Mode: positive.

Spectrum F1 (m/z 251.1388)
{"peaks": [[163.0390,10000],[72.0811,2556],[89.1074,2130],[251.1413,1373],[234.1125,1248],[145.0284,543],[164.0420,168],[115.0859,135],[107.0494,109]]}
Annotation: [M+H]+ of C13H18N2O3. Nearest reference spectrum Caffeoyl putrescin, NCCCCNC(=O)C=Cc1ccc(O)c(O)c1; the fit is partial, so an isomer is as likely. Belongs to Cinnamic acids and derivatives. tR 191 s.
Fragment ions: m/z 251.1413 precursor; m/z 234.1125 C13H16NO3+ loss of NH3; m/z 163.0390 C9H7O3+ loss of C4H12N2; m/z 115.0859 C5H11N2O+; m/z 107.0494 C7H7O+; m/z 89.1074 C4H13N2+; m/z 72.0811 C4H10N+

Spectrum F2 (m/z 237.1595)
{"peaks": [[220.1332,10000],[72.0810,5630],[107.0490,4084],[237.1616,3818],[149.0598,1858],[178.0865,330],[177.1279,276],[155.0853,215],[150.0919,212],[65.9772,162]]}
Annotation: Ion formula C13H21N2O2+; adduct and structure open. Estimated probability 1.00. tR 193 s.
Fragment ions: m/z 237.1616 precursor; m/z 220.1332 C13H18NO2+ loss of NH3; m/z 149.0598 C9H9O2+ loss of C4H12N2; m/z 107.0490 C7H7O+; m/z 72.0810 C4H10N+

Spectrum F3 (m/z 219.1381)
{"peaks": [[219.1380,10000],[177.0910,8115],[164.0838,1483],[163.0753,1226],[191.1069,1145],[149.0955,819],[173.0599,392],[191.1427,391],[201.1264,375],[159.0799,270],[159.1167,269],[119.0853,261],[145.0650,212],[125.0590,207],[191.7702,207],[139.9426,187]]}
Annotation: Ion formula C14H19O2+; adduct and structure open. Estimated probability 0.99. tR 195 s.
Fragment ions: m/z 219.1380 precursor; m/z 191.1427 C13H19O+ loss of CO; m/z 191.1069 C12H15O2+ loss of C2H4; m/z 177.0910 C11H13O2+ loss of C3H6; m/z 164.0838 C10H12O2+•; m/z 163.0753 C10H11O2+ loss of C4H8; m/z 149.0955 C10H13O+ loss of C4H6O

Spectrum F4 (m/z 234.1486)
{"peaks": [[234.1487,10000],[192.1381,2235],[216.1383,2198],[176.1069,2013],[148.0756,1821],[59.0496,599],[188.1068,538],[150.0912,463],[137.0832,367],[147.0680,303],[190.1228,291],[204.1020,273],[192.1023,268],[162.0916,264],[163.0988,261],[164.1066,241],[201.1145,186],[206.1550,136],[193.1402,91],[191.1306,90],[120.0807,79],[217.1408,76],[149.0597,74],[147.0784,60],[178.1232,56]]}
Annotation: Ion formula C14H20NO2+; adduct and structure open. Estimated probability 0.97. tR 196 s.
Fragment ions: m/z 234.1487 precursor; m/z 216.1383 C14H18NO+ loss of H2O; m/z 204.1020 C12H14NO2+ loss of C2H6; m/z 192.1381 C12H18NO+ loss of C2H2O; m/z 192.1023 C11H14NO2+ loss of C3H6; m/z 190.1228 C12H16NO+ loss of C2H4O; m/z 188.1068 C12H14NO+ loss of C2H6O; m/z 176.1069 C11H14NO+ loss of C3H6O; m/z 164.1066 C10H14NO+ loss of C4H6O; m/z 163.0988 C10H13NO+•; m/z 162.0916 C10H12NO+ loss of C4H8O; m/z 150.0912 C9H12NO+ loss of C5H8O; m/z 148.0756 C9H10NO+ loss of C5H10O; m/z 147.0680 C9H9NO+•; m/z 137.0832 C8H11NO+•; m/z 59.0496 C3H7O+

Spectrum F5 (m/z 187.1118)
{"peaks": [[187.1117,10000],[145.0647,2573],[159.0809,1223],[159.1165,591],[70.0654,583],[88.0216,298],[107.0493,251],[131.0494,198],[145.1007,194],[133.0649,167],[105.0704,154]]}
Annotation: The ion is best explained as C13H15O+. tR 199 s.
Fragment ions: m/z 187.1117 precursor; m/z 159.1165 C12H15+ loss of CO; m/z 159.0809 C11H11O+ loss of C2H4; m/z 145.1007 C11H13+ loss of C2H2O; m/z 145.0647 C10H9O+ loss of C3H6; m/z 133.0649 C9H9O+ loss of C4H6; m/z 131.0494 C9H7O+ loss of C4H8; m/z 107.0493 C7H7O+ loss of C6H8; m/z 105.0704 C8H9+ loss of C5H6O

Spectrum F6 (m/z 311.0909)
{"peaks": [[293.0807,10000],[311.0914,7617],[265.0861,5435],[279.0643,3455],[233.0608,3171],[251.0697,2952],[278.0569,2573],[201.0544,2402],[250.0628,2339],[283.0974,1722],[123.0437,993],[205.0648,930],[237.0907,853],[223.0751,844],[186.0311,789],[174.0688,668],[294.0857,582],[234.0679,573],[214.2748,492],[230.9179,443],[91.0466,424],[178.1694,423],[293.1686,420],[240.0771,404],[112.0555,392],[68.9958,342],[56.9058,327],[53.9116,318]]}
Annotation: Ion C18H15O5+, likely [M+H]+ of C18H14O5; structure open. Estimated probability 0.76. tR 200 s.
Fragment ions: m/z 311.0914 precursor; m/z 293.0807 C18H13O4+ loss of H2O; m/z 283.0974 C17H15O4+ loss of CO; m/z 279.0643 C17H11O4+ loss of CH4O; m/z 278.0569 C17H10O4+•; m/z 265.0861 C17H13O3+ loss of CH2O2; m/z 251.0697 C16H11O3+ loss of C2H4O2; m/z 250.0628 C16H10O3+•; m/z 237.0907 C16H13O2+ loss of C2H2O3; m/z 233.0608 C16H9O2+ loss of C2H6O3; m/z 223.0751 C15H11O2+ loss of C3H4O3; m/z 205.0648 C15H9O+; m/z 201.0544 C12H9O3+; m/z 123.0437 C7H7O2+

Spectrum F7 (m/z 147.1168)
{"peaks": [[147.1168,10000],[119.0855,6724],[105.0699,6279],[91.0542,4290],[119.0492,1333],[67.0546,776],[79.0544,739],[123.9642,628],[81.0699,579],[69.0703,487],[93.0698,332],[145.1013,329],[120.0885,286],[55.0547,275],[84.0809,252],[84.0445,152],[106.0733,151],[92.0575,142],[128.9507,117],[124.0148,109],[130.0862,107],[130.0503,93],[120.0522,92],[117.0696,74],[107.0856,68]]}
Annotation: Ion formula C11H15+; adduct and structure open. Estimated probability 1.00. tR 201 s.
Fragment ions: m/z 147.1168 precursor; m/z 119.0855 C9H11+ loss of C2H4; m/z 105.0699 C8H9+ loss of C3H6; m/z 93.0698 C7H9+ loss of C4H6; m/z 91.0542 C7H7+ loss of C4H8; m/z 81.0699 C6H9+ loss of C5H6; m/z 79.0544 C6H7+ loss of C5H8; m/z 69.0703 C5H9+ loss of C6H6; m/z 67.0546 C5H7+ loss of C6H8; m/z 55.0547 C4H7+ loss of C7H8

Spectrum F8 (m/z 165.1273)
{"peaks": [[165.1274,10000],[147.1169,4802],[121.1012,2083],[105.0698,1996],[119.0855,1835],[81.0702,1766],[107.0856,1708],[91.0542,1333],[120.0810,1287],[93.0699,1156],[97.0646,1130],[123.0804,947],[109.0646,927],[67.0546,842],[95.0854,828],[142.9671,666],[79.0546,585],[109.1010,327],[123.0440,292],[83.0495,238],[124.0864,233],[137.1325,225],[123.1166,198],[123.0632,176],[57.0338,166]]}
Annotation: The ion is best explained as C11H17O+. tR 202 s.
Fragment ions: m/z 165.1274 precursor; m/z 147.1169 C11H15+ loss of H2O; m/z 137.1325 C10H17+ loss of CO; m/z 123.1166 C9H15+ loss of C2H2O; m/z 123.0804 C8H11O+ loss of C3H6; m/z 121.1012 C9H13+ loss of C2H4O; m/z 119.0855 C9H11+ loss of C2H6O; m/z 109.1010 C8H13+ loss of C3H4O; m/z 109.0646 C7H9O+ loss of C4H8; m/z 107.0856 C8H11+ loss of C3H6O; m/z 105.0698 C8H9+ loss of C3H8O; m/z 97.0646 C6H9O+ loss of C5H8; m/z 95.0854 C7H11+ loss of C4H6O; m/z 93.0699 C7H9+ loss of C4H8O; m/z 91.0542 C7H7+ loss of C4H10O; m/z 83.0495 C5H7O+ loss of C6H10; m/z 81.0702 C6H9+ loss of C5H8O; m/z 79.0546 C6H7+ loss of C5H10O; m/z 67.0546 C5H7+ loss of C6H10O

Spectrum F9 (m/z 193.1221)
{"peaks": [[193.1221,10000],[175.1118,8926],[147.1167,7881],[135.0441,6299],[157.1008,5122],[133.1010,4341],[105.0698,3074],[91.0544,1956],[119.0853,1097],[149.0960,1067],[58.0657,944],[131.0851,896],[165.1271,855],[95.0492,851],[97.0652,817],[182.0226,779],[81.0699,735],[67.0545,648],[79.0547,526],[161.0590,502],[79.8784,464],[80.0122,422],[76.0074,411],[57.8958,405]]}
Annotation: Ion formula C12H17O2+; adduct and structure open. Estimated probability 1.00. tR 202 s.
Fragment ions: m/z 193.1221 precursor; m/z 175.1118 C12H15O+ loss of H2O; m/z 165.1271 C11H17O+ loss of CO; m/z 157.1008 C12H13+ loss of 2 H2O; m/z 149.0960 C10H13O+ loss of C2H4O; m/z 147.1167 C11H15+ loss of CH2O2; m/z 135.0441 C8H7O2+ loss of C4H10; m/z 133.1010 C10H13+ loss of C2H4O2; m/z 131.0851 C10H11+ loss of C2H6O2; m/z 119.0853 C9H11+ loss of C3H6O2; m/z 105.0698 C8H9+ loss of C4H8O2; m/z 97.0652 C6H9O+ loss of C6H8O; m/z 95.0492 C6H7O+ loss of C6H10O; m/z 91.0544 C7H7+; m/z 81.0699 C6H9+; m/z 79.0547 C6H7+; m/z 67.0545 C5H7+

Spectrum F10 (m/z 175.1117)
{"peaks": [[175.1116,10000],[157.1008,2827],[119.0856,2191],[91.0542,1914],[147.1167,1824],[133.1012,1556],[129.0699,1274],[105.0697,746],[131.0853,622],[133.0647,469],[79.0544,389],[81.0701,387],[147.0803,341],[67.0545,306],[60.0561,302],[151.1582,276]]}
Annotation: Ion formula C12H15O+; adduct and structure open. Estimated probability 1.00. tR 202 s.
Fragment ions: m/z 175.1116 precursor; m/z 157.1008 C12H13+ loss of H2O; m/z 147.1167 C11H15+ loss of CO; m/z 147.0803 C10H11O+ loss of C2H4; m/z 133.1012 C10H13+ loss of C2H2O; m/z 133.0647 C9H9O+ loss of C3H6; m/z 131.0853 C10H11+ loss of C2H4O; m/z 129.0699 C10H9+ loss of C2H6O; m/z 119.0856 C9H11+ loss of C3H4O; m/z 105.0697 C8H9+ loss of C4H6O; m/z 91.0542 C7H7+ loss of C5H8O; m/z 81.0701 C6H9+ loss of C6H6O; m/z 79.0544 C6H7+ loss of C6H8O; m/z 67.0545 C5H7+

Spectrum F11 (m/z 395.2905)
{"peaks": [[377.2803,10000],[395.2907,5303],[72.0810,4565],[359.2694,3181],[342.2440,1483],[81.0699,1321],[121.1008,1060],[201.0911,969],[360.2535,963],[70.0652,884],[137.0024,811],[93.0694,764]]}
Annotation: Ion C22H39N2O4+, likely [M+H]+ of C22H38N2O4; structure open. Estimated probability 0.92. tR 204 s.
Fragment ions: m/z 395.2907 precursor; m/z 377.2803 C22H37N2O3+ loss of H2O; m/z 360.2535 C22H34NO3+ loss of H2O + NH3; m/z 359.2694 C22H35N2O2+ loss of 2 H2O; m/z 342.2440 C22H32NO2+ loss of 2 H2O + NH3; m/z 201.0911 C13H13O2+; m/z 121.1008 C9H13+; m/z 93.0694 C7H9+; m/z 81.0699 C6H9+; m/z 72.0810 C4H10N+; m/z 70.0652 C4H8N+

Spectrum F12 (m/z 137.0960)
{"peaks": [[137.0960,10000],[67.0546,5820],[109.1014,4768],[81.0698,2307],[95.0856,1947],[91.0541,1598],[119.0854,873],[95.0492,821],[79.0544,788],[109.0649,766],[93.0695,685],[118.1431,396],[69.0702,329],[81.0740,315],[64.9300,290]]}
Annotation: Ion formula C9H13O+; adduct and structure open. Estimated probability 1.00. tR 208 s.
Fragment ions: m/z 137.0960 precursor; m/z 119.0854 C9H11+ loss of H2O; m/z 109.1014 C8H13+ loss of CO; m/z 109.0649 C7H9O+ loss of C2H4; m/z 95.0856 C7H11+ loss of C2H2O; m/z 95.0492 C6H7O+ loss of C3H6; m/z 93.0695 C7H9+ loss of C2H4O; m/z 91.0541 C7H7+ loss of C2H6O; m/z 81.0698 C6H9+ loss of C3H4O; m/z 79.0544 C6H7+ loss of C3H6O; m/z 69.0702 C5H9+ loss of C4H4O; m/z 67.0546 C5H7+ loss of C4H6O

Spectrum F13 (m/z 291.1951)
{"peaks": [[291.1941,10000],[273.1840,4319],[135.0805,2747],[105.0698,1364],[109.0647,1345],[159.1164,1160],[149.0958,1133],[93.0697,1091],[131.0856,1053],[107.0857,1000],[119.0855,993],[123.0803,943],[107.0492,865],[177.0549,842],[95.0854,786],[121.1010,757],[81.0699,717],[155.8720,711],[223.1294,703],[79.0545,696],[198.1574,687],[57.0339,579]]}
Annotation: Ion formula C18H27O3+; adduct and structure open. Estimated probability 1.00. tR 208 s.
Fragment ions: m/z 291.1941 precursor; m/z 273.1840 C18H25O2+ loss of H2O; m/z 177.0549 C10H9O3+; m/z 159.1164 C12H15+; m/z 149.0958 C10H13O+; m/z 135.0805 C9H11O+; m/z 131.0856 C10H11+; m/z 123.0803 C8H11O+; m/z 121.1010 C9H13+; m/z 119.0855 C9H11+; m/z 109.0647 C7H9O+; m/z 107.0857 C8H11+; m/z 107.0492 C7H7O+; m/z 105.0698 C8H9+; m/z 95.0854 C7H11+; m/z 93.0697 C7H9+; m/z 81.0699 C6H9+; m/z 79.0545 C6H7+; m/z 57.0339 C3H5O+

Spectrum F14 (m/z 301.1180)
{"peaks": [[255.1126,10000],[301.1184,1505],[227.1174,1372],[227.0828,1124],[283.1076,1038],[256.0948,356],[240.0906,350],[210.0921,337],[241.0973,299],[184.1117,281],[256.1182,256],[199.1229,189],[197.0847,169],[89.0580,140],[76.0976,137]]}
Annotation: Ion C16H17N2O4+, likely [M+H]+ of C16H16N2O4; structure open. Estimated probability 0.84. tR 210 s.
Fragment ions: m/z 301.1184 precursor; m/z 283.1076 C16H15N2O3+ loss of H2O; m/z 255.1126 C15H15N2O2+ loss of CH2O2; m/z 227.1174 C14H15N2O+ loss of C2H2O3
Candidates for C16H16N2O4 [M+H]+, with the chance of each: C=CC1=C(C)C(=CC2=C(C)C(=CCC(=O)O)C(=O)N2)NC1=O (in silico): 5%; C=CC1=C(C)C(=O)NC1=CC1=C(C)C(=CCC(=O)O)C(=O)N1 (in silico): 5%; none of these: 90%

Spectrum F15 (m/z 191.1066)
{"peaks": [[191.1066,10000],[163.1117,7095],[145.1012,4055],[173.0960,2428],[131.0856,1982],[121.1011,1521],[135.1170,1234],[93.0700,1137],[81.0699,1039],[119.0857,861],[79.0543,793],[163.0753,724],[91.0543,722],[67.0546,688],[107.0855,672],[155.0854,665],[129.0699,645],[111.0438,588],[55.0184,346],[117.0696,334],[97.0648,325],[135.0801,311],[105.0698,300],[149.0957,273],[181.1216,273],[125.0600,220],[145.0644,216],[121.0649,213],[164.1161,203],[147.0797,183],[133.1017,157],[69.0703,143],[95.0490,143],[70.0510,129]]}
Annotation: Ion formula C12H15O2+; adduct and structure open. Estimated probability 1.00. tR 211 s.
Fragment ions: m/z 191.1066 precursor; m/z 173.0960 C12H13O+ loss of H2O; m/z 163.1117 C11H15O+ loss of CO; m/z 163.0753 C10H11O2+ loss of C2H4; m/z 155.0854 C12H11+ loss of 2 H2O; m/z 145.1012 C11H13+ loss of CH2O2; m/z 135.1170 C10H15+ loss of C2O2; m/z 135.0801 C9H11O+ loss of C3H4O; m/z 131.0856 C10H11+ loss of C2H4O2; m/z 129.0699 C10H9+ loss of C2H6O2; m/z 121.1011 C9H13+ loss of C3H2O2; m/z 119.0857 C9H11+ loss of C3H4O2; m/z 117.0696 C9H9+ loss of C3H6O2; m/z 111.0438 C6H7O2+ loss of C6H8; m/z 107.0855 C8H11+ loss of C4H4O2; m/z 105.0698 C8H9+ loss of C4H6O2; m/z 97.0648 C6H9O+ loss of C6H6O; m/z 93.0700 C7H9+ loss of C5H6O2; m/z 91.0543 C7H7+; m/z 81.0699 C6H9+; m/z 79.0543 C6H7+; m/z 67.0546 C5H7+; m/z 55.0184 C3H3O+

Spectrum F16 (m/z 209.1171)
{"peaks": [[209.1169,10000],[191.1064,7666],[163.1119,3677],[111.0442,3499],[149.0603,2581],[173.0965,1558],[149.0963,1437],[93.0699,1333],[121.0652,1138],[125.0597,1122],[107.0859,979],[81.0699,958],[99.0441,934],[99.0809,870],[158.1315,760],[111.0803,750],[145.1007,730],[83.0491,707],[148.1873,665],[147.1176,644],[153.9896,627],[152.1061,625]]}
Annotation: Ion formula C12H17O3+; adduct and structure open. Estimated probability 1.00. tR 212 s.
Fragment ions: m/z 209.1169 precursor; m/z 191.1064 C12H15O2+ loss of H2O; m/z 173.0965 C12H13O+ loss of 2 H2O; m/z 163.1119 C11H15O+ loss of CH2O2; m/z 149.0963 C10H13O+ loss of C2H4O2; m/z 149.0603 C9H9O2+ loss of C3H8O; m/z 147.1176 C11H15+ loss of CH2O3; m/z 145.1007 C11H13+ loss of CH2O2 + H2O; m/z 125.0597 C7H9O2+ loss of C5H8O; m/z 121.0652 C8H9O+ loss of C4H8O2; m/z 111.0803 C7H11O+ loss of C5H6O2; m/z 111.0442 C6H7O2+ loss of C6H10O; m/z 107.0859 C8H11+; m/z 99.0809 C6H11O+; m/z 99.0441 C5H7O2+; m/z 93.0699 C7H9+; m/z 83.0491 C5H7O+; m/z 81.0699 C6H9+

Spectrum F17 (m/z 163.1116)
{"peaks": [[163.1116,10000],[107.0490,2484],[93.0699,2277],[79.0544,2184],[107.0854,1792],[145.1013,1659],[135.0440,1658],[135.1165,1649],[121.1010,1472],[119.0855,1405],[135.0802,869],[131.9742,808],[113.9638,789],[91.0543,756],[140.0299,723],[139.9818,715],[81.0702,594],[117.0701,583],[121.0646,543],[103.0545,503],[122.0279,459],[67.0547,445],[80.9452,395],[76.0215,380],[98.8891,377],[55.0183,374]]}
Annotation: Ion formula C11H15O+; adduct and structure open. Estimated probability 1.00. tR 212 s.
Fragment ions: m/z 163.1116 precursor; m/z 145.1013 C11H13+ loss of H2O; m/z 135.1165 C10H15+ loss of CO; m/z 135.0802 C9H11O+ loss of C2H4; m/z 121.1010 C9H13+ loss of C2H2O; m/z 121.0646 C8H9O+ loss of C3H6; m/z 119.0855 C9H11+ loss of C2H4O; m/z 117.0701 C9H9+ loss of C2H6O; m/z 107.0854 C8H11+ loss of C3H4O; m/z 107.0490 C7H7O+ loss of C4H8; m/z 103.0545 C8H7+ loss of C3H8O; m/z 93.0699 C7H9+ loss of C4H6O; m/z 91.0543 C7H7+ loss of C4H8O; m/z 81.0702 C6H9+ loss of C5H6O; m/z 79.0544 C6H7+ loss of C5H8O; m/z 67.0547 C5H7+ loss of C6H8O; m/z 55.0183 C3H3O+

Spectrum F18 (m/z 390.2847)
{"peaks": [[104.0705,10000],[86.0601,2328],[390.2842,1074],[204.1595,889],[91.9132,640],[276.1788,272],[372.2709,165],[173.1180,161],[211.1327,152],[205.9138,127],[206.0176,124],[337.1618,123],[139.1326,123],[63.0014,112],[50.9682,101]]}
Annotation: Ion formula probably C20H40NO6+. Another ion of the same compound would help confirm this. Estimated probability 0.54. tR 219 s.
Fragment ions: m/z 390.2842 precursor; m/z 204.1595 C10H22NO3+

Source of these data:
Species: Mus musculus
MS platform: Q Exactive
Preparation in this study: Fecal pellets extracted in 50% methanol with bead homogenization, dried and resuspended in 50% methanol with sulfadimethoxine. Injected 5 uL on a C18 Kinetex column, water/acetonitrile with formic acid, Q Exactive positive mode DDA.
Material: feces
Social defeat: SD
Time: day 48
Setting: normal light:dark cycle
Method: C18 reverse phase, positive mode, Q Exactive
Strain: C57BL/6N
Latitude and longitude as deposited: 40.10 N, 107.25 W
Treatment: vehicle (borate-buffered saline)
Dataset: ONR Primary - Stool
Keywords: GNPS, stool, sleep, metabolomics
